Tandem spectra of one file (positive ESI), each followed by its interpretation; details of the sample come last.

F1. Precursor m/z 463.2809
+++ (>30%) | 463.2806 [C28H40NaO4+ (precursor)]
++ (10-30%) | 149.1322 [C11H17+]
+ (<10%) | 57.0701 [C4H9+] 67.0541 [C5H7+] 69.0699 [C5H9+] 81.0697 [C6H9+] 83.0854 [C6H11+] 93.0697 [C7H9+] 95.0853 [C7H11+] 107.0856 [C8H11+] 121.1009 [C9H13+] 150.1353 241.0828 [C13H14NaO3+] 287.1635 [C18H23O3+ (loss of C10H17NaO)]
-> Ion formula C28H40NaO4+; adduct and structure open. This ion alone may not settle the call. It comes off at 7.9 min.

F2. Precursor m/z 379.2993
+++ (>30%) | 69.0698 [C5H9+] 81.0697 [C6H9+] 99.0802 [C6H11O+] 379.2975 [C27H39O+ (precursor)]
++ (10-30%) | 83.0853 [C6H11+] 91.0541 [C7H7+] 95.0853 [C7H11+] 132.0805 159.1165 [C12H15+] 199.1478 [C15H19+ (loss of C12H20O)] 251.1789 [C19H23+ (loss of C8H16O)] 253.1943 [C19H25+ (loss of C8H14O)]
+ (<10%) | 57.0701 [C4H9+] 185.1320 [C14H17+ (loss of C13H22O)]
-> Ion formula probably C27H39O+. It comes off at 8.5 min.

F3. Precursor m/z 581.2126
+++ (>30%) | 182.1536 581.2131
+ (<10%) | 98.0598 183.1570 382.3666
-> No confident match or formula. It comes off at 8.5 min.

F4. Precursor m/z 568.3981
+++ (>30%) | 280.2629 [C18H34NO+]
++ (10-30%) | 81.0697 [C6H9+] 262.2525 [C18H32N+] 568.3976 [C35H54NO5+ (precursor)]
+ (<10%) | 67.0542 [C5H7+] 69.0698 [C5H9+] 79.0541 [C6H7+] 93.0697 [C7H9+] 94.0650 [C6H8N+] 95.0853 [C7H11+] 109.1010 [C8H13+] 149.1321 [C11H17+] 250.2524 [C17H32N+] 281.2663
-> Ion formula probably C35H54NO5+. It comes off at 8.8 min.

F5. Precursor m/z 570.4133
+++ (>30%) | 282.2784 [C18H36NO+]
++ (10-30%) | 252.2680 [C17H34N+] 264.2680 [C18H34N+] 570.4136 [C35H56NO5+ (precursor)]
+ (<10%) | 56.0497 [C3H6N+] 67.0542 [C5H7+] 69.0698 81.0697 [C6H9+] 83.0853 93.0697 [C7H9+] 95.0853 [C7H11+] 149.1321 [C11H17+] 283.2818 522.3925
-> Ion formula C35H56NO5+; adduct and structure open. It comes off at 9.2 min.

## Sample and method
Source: Alternaria
Mass spectrometer: Q Exactive
Material: fungal culture extract
Time: 3 weeks
Method: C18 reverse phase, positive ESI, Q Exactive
Extract: ethyl acetate
Study: Chemical and Genetic Fungal Diversity
Keywords: LCMS, ALTERNARIA
